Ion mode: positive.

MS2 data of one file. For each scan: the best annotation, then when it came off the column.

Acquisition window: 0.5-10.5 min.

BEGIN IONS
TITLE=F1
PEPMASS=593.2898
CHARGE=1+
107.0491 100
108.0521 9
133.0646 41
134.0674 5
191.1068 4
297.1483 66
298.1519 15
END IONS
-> Composition C38H41O6+; not identified further. RT = 4.2 min.
Assigned peaks: m/z 107.0491 C7H7O+; m/z 133.0646 C9H9O+; m/z 297.1483 C19H21O3+

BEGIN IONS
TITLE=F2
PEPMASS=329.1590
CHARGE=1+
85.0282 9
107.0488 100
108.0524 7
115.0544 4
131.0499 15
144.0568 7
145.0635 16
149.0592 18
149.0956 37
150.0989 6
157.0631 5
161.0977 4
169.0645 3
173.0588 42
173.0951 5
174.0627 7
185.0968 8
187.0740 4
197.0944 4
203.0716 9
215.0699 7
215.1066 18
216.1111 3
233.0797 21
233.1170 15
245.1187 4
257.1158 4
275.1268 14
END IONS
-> Likely formula C16H24O7 ([M+H]+, ion C16H25O7+). RT = 2.3 min.
Assigned peaks: m/z 85.0282 C4H5O2+; m/z 107.0488 C7H7O+; m/z 115.0544 C9H7+; m/z 131.0499 C9H7O+; m/z 145.0635 C10H9O+; m/z 149.0592 C9H9O2+; m/z 149.0956 C10H13O+; m/z 173.0588 C11H9O2+; m/z 173.0951 C12H13O+; m/z 185.0968 C13H13O+; m/z 215.0699 C13H11O3+; m/z 215.1066 C14H15O2+; m/z 233.0797 C13H13O4+; m/z 233.1170 C14H17O3+; m/z 257.1158 C16H17O3+; m/z 275.1268 C16H19O4+
Possible structures for C16H24O7 [M+H]+ (probability): Rhododendrin, CC(CCc1ccc(O)cc1)OC1OC(CO)C(O)C(O)C1O 0.47; CC(O)CCc1ccc(OC2OC(CO)C(O)C(O)C2O)cc1 0.10; something else 0.43

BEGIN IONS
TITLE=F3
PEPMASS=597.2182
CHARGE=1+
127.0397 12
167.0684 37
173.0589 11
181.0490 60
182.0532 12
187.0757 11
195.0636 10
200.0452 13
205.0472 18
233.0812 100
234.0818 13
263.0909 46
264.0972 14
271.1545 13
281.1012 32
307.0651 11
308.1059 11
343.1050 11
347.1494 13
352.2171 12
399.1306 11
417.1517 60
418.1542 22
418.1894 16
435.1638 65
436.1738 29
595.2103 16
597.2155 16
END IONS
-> Composition C28H37O14+; not identified further. RT = 2.9 min.
Assigned peaks: m/z 127.0397 C6H7O3+; m/z 173.0589 C11H9O2+; m/z 181.0490 C9H9O4+; m/z 187.0757 C12H11O2+; m/z 233.0812 C13H13O4+; m/z 263.0909 C14H15O5+; m/z 271.1545 C14H23O5+; m/z 281.1012 C14H17O6+; m/z 307.0651 C11H15O10+; m/z 347.1494 C19H23O6+; m/z 417.1517 C22H25O8+; m/z 435.1638 C22H27O9+; m/z 436.1738 C22H28O9+•

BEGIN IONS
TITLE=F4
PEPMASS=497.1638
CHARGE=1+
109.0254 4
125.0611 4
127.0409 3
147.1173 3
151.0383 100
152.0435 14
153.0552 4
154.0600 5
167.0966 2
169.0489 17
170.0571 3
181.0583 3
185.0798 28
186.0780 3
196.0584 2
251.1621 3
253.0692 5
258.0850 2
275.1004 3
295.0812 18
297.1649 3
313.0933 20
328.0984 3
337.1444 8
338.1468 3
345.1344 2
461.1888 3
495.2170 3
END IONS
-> Likely formula C23H28O12 ([M+H]+, ion C23H29O12+). Class: Tannins. RT = 3.1 min.
Assigned peaks: m/z 151.0383 C8H7O3+; m/z 169.0489 C8H9O4+; m/z 185.0798 C9H13O4+; m/z 253.0692 C12H13O6+; m/z 295.0812 C14H15O7+; m/z 337.1444 C21H21O4+
Possible structures for C23H28O12 [M+H]+ (probability): COc1cc(C(=O)OCC2OC(Oc3cc(OC)c(OC)c(OC)c3)C(O)C(O)C2O)ccc1O 0.52; something else 0.48

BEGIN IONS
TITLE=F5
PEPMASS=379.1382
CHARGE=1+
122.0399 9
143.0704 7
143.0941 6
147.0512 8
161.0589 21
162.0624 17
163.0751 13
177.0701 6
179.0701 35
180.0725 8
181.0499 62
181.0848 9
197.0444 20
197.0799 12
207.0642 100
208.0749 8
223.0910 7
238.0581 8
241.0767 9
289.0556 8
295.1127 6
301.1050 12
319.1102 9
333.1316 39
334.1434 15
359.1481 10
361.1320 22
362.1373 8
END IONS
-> Composition C19H23O8+; not identified further. RT = 2.7 min.
Assigned peaks: m/z 143.0704 C7H11O3+; m/z 161.0589 C10H9O2+; m/z 163.0751 C10H11O2+; m/z 177.0701 C14H9+; m/z 179.0701 C10H11O3+; m/z 181.0499 C9H9O4+; m/z 181.0848 C10H13O3+; m/z 197.0444 C9H9O5+; m/z 197.0799 C10H13O4+; m/z 207.0642 C11H11O4+; m/z 333.1316 C18H21O6+
Possible structures for C19H22O8 [M+H]+ (probability): COc1c(C)c2c(c(O)c1CC=C(C)C(CC(=O)O)CC(=O)O)C(=O)OC2 0.05; COC(=O)Oc1c(CC=C(C)CCC(=O)O)c(OC)c(C)c2c1C(=O)OC2 0.04; Penicacid F, COc1c(C)c2c(c(O)c1CC(OC(C)=O)C(C)=CCC(=O)O)C(=O)OC2 0.04; something else 0.87

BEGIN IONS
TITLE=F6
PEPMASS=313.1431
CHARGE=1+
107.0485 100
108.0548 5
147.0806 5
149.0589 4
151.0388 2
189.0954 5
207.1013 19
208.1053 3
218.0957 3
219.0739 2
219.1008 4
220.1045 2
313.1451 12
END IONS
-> Likely formula C19H20O4 ([M+H]+, ion C19H21O4+). RT = 3.4 min.
Assigned peaks: m/z 107.0485 C7H7O+; m/z 147.0806 C10H11O+; m/z 149.0589 C9H9O2+; m/z 207.1013 C12H15O3+; m/z 219.1008 C13H15O3+; m/z 313.1451 C19H21O4+ (precursor)
Possible structures for C19H20O4 [M+H]+ (probability): Tetrahydrobisdemethoxydiferuloylmethane, O=C(CCc1ccc(O)cc1)CC(=O)CCc1ccc(O)cc1 0.18; something else 0.82

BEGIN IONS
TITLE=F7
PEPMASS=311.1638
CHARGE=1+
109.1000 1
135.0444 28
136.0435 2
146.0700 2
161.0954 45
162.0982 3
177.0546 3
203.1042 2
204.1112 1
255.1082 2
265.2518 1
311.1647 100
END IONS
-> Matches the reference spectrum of Avobenzone. Formula C20H22O3, ion [M+H]+, structure COc1ccc(C(=O)CC(=O)c2ccc(C(C)(C)C)cc2)cc1. Compound class: Phenylpropanoids and polyketides / Linear 1,3-diarylpropanoids. RT = 6.9 min.
Assigned peaks: m/z 109.1000 C8H13+; m/z 135.0444 C8H7O2+ methylenedioxybenzyl or methoxybenzoyl; m/z 161.0954 C11H13O+ (piece *C(=O)c1ccc(C(C)(C)C)cc1); m/z 177.0546 C10H9O3+ (piece *C(=O)CC(=O)c1ccc(OC)cc1)

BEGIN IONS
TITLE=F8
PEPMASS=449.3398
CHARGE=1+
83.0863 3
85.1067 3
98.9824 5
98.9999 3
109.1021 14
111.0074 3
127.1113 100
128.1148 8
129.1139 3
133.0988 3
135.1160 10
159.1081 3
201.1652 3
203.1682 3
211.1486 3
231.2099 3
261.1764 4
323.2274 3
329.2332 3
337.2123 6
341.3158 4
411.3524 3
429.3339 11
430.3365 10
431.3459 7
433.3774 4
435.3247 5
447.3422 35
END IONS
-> Likely formula C24H49O5P ([M+H]+, ion C24H50O5P+). Class: Organic phosphoric acids and derivatives. Another ion of the same compound would help confirm this. RT = 7.6 min.
Assigned peaks: m/z 127.1113 C8H15O+; m/z 135.1160 C10H15+; m/z 337.2123 C16H34O5P+

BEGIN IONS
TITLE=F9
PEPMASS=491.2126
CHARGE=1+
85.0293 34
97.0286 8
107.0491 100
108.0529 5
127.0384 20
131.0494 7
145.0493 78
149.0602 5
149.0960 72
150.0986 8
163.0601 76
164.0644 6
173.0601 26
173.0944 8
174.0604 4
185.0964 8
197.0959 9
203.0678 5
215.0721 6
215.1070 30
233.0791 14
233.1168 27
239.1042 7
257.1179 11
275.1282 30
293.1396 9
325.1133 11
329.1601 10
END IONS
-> Likely formula C22H34O12 ([M+H]+, ion C22H35O12+). Class: Fatty Acyls. RT = 2.3 min.
Assigned peaks: m/z 97.0286 C5H5O2+; m/z 107.0491 C7H7O+; m/z 127.0384 C6H7O3+; m/z 131.0494 C9H7O+; m/z 145.0493 C6H9O4+; m/z 149.0602 C9H9O2+; m/z 149.0960 C10H13O+; m/z 163.0601 C6H11O5+; m/z 173.0601 C11H9O2+; m/z 185.0964 C13H13O+; m/z 197.0959 C14H13O+; m/z 215.1070 C14H15O2+; m/z 233.1168 C14H17O3+; m/z 257.1179 C16H17O3+; m/z 325.1133 C12H21O10+; m/z 329.1601 C16H25O7+
Possible structures for C22H34O12 [M+H]+ (probability): CC(CCc1ccc(O)cc1)OC1OC(COC2OC(CO)C(O)C(O)C2O)C(O)C(O)C1O (in silico) 0.12; something else 0.88

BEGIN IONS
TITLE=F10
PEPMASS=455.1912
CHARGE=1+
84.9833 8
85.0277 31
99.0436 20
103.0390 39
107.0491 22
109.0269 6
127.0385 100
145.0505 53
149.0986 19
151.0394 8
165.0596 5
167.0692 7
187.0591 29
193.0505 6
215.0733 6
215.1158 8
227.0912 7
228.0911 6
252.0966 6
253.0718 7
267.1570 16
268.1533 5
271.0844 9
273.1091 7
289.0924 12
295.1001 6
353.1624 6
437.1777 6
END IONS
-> Composition C22H31O10+; not identified further. RT = 2.8 min.
Assigned peaks: m/z 85.0277 C4H5O2+; m/z 99.0436 C5H7O2+; m/z 103.0390 C4H7O3+; m/z 107.0491 C7H7O+; m/z 127.0385 C6H7O3+; m/z 151.0394 C8H7O3+; m/z 167.0692 C9H11O3+; m/z 187.0591 C8H11O5+; m/z 227.0912 C11H15O5+; m/z 289.0924 C12H17O8+

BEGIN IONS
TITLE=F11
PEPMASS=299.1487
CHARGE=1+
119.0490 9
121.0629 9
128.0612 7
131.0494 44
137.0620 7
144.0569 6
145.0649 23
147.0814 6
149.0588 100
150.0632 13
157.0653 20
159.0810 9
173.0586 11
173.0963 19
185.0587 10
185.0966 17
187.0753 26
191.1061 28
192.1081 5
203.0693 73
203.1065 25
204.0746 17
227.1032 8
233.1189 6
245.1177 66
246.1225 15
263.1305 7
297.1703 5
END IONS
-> Likely formula C15H22O6 ([M+H]+, ion C15H23O6+). RT = 2.4 min.
Assigned peaks: m/z 119.0490 C8H7O+; m/z 131.0494 C9H7O+; m/z 145.0649 C10H9O+; m/z 149.0588 C9H9O2+; m/z 157.0653 C11H9O+; m/z 159.0810 C11H11O+; m/z 173.0963 C12H13O+; m/z 185.0587 C12H9O2+; m/z 185.0966 C13H13O+; m/z 187.0753 C12H11O2+; m/z 191.1061 C12H15O2+; m/z 203.0693 C12H11O3+; m/z 203.1065 C13H15O2+; m/z 245.1177 C15H17O3+

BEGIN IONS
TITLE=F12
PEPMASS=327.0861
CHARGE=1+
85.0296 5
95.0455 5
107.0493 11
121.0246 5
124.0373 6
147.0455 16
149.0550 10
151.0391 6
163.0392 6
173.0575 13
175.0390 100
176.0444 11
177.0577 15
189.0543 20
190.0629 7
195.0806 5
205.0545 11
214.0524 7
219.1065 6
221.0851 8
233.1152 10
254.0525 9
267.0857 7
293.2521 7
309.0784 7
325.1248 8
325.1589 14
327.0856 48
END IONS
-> Composition C18H15O6+; not identified further. RT = 2.4 min.
Assigned peaks: m/z 107.0493 C7H7O+; m/z 151.0391 C8H7O3+; m/z 163.0392 C9H7O3+; m/z 175.0390 C10H7O3+; m/z 189.0543 C11H9O3+; m/z 195.0806 C14H11O+; m/z 327.0856 C18H15O6+ (precursor)

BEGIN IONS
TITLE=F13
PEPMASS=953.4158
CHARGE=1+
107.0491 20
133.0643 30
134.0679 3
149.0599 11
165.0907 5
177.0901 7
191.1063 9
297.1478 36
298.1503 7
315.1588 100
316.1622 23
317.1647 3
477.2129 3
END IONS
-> Composition C50H65O18+; not identified further. Class: Diarylheptanoids. RT = 3.1 min.
Assigned peaks: m/z 107.0491 C7H7O+; m/z 133.0643 C9H9O+; m/z 149.0599 C9H9O2+; m/z 165.0907 C10H13O2+; m/z 177.0901 C11H13O2+; m/z 191.1063 C12H15O2+; m/z 297.1478 C19H21O3+; m/z 315.1588 C19H23O4+
Possible structures for C25H32O9 [2M+H]+ (probability): O=C(CCc1ccc(O)cc1)CC(CCc1ccc(O)cc1)OC1OC(CO)C(O)C(O)C1O 0.30; something else 0.70

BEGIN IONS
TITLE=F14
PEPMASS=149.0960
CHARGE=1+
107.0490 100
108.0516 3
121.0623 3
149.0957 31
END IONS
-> Composition C10H13O+; not identified further. RT = 2.3 min.
Assigned peaks: m/z 107.0490 C7H7O+; m/z 149.0957 C10H13O+ (precursor)

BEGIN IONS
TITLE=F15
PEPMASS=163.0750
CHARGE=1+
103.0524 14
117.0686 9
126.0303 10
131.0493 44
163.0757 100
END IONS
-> Composition C10H11O2+; not identified further. RT = 4.3 min.
Assigned peaks: m/z 131.0493 C9H7O+; m/z 163.0757 C10H11O2+ (precursor)
Possible structures (probability): Coniferyl alcohol, COc1cc(C=CCO)ccc1O as [M+H-H2O]+ 0.30; 1-methoxy-3-methylidene-1H-2-benzofuran, C=C1OC(OC)c2ccccc21 as [M+H]+ 0.07; Methylcinnamate, COC(=O)C=Cc1ccccc1 as [M+H]+ 0.05; something else 0.58
